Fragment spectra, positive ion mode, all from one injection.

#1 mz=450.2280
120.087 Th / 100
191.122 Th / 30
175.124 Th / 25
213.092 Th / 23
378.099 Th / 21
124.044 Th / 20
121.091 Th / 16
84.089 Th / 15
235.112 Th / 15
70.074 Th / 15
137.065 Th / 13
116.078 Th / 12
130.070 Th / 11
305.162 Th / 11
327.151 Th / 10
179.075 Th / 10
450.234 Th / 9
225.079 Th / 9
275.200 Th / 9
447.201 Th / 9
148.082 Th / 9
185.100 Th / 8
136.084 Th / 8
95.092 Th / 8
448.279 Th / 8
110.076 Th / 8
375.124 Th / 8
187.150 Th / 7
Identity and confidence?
Unassigned. Retention time: 247 s.

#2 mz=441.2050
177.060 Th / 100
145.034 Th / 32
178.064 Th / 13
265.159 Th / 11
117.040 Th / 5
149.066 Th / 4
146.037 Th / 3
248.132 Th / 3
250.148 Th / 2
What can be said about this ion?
C24H28N2O6, seen as [M+H]+; assigned to Diferuloyl putrescine, COc1cc(C=CC(=O)NCCCCNC(=O)C=Cc2ccc(O)c(OC)c2)ccc1O. Likely class: Cinnamic acids and derivatives. Retention time: 256 s.
Annotated peaks: m/z 265.159 C19H21O+
Structure candidates for C24H28N2O6 [M+H]+, most likely first: Diferuloyl putrescine, COc1cc(C=CC(=O)NCCCCNC(=O)C=Cc2ccc(O)c(OC)c2)ccc1O 93% | other 7%

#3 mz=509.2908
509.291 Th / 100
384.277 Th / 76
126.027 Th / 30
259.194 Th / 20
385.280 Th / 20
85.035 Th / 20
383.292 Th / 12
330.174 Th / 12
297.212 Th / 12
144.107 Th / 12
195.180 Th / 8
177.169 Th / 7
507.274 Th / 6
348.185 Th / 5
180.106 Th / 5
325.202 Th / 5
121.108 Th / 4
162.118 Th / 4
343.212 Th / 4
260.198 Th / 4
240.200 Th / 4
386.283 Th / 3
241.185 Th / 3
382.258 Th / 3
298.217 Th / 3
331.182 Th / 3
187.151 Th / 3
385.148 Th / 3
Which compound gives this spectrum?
Ion C23H45N2O8S+, likely [M+H]+ of C23H44N2O8S; structure open. Likely class: Fatty Acyls. Retention time: 260 s.
Annotated peaks: m/z 180.106 C7H18NO2S+ | m/z 330.174 C16H28NO4S+ | m/z 348.185 C16H30NO5S+ | m/z 383.292 C21H39N2O4+ | m/z 384.277 C21H38NO5+ | m/z 509.291 C23H45N2O8S+ precursor
Structure candidates for C23H44N2O8S [M+H]+, most likely first: C[N+](C)(C)CC(CC(=O)[O-])OC(=O)CCCCCCCCCCCCC(=O)NCCS(=O)(=O)O (in silico) 22% | other 78%

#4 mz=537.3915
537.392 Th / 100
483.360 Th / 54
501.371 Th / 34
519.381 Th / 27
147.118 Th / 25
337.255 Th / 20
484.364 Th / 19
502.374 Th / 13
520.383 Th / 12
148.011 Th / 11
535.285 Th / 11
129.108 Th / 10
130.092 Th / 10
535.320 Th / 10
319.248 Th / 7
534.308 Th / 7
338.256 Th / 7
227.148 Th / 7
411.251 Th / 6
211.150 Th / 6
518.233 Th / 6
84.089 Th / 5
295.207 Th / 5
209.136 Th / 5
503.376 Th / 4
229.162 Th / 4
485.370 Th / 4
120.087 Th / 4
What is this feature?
Formula C30H52N2O6, ion [M+H]+. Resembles Lys-CA (C12(C)CCC(O)CC1CC(O)C1C2CC(O)C2(C)C(C(C)CCC(=O)NC(CCCCN)C(=O)O)CCC12) but not peak for peak; possibly an isomer. Ambiguous: Lys-bMCA (CC(CCC(=O)NC(CCCCN)C(=O)O)C1CCC2C3C(O)C(O)C4CC(O)CCC4(C)C3CCC12C) fits too. Retention time: 273 s.
Annotated peaks: m/z 147.118 C11H15+ | m/z 211.150 C16H19+ | m/z 229.162 C16H21O+ | m/z 295.207 C21H27O+ | m/z 319.248 C17H35O5+ | m/z 483.360 C30H47N2O3+ (loss of 3 H2O) | m/z 501.371 C30H49N2O4+ (loss of 2 H2O) | m/z 519.381 C30H51N2O5+ (loss of H2O) | m/z 537.392 C30H53N2O6+ precursor

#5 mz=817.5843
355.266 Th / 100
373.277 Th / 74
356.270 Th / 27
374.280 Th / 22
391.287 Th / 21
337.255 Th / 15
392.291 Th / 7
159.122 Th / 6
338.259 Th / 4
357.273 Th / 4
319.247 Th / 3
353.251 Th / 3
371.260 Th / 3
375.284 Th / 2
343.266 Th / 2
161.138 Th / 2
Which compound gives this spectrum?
Composition C48H81O10+; not identified further. Likely class: Steroids and steroid derivatives. Retention time: 312 s.
Annotated peaks: m/z 337.255 C24H33O+ | m/z 355.266 C24H35O2+ | m/z 373.277 C24H37O3+ | m/z 391.287 C24H39O4+
Structure candidates for C24H40O5 [2M+H]+, most likely first: cholic acid, CC(CCC(=O)O)C1CCC2C3C(O)CC4CC(O)CCC4(C)C3CC(O)C12C 30% | other 70%

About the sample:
Source: Mus musculus
MS platform: impact
Preparation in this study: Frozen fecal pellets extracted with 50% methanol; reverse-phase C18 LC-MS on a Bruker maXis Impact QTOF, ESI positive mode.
This injection: treatment: Trypanosoma cruzi infection (CL+Luc); latitude and longitude as deposited: 32.84 N, 117.26 W; material: feces; extract: 50% methanol; method: LC-MS C18 positive ESI, maXis Impact; infection phase: post; time: day 7 post-infection; health: Chagas disease (infected)
Keywords: Chagas, fecal, Trypanosoma cruzi
Repository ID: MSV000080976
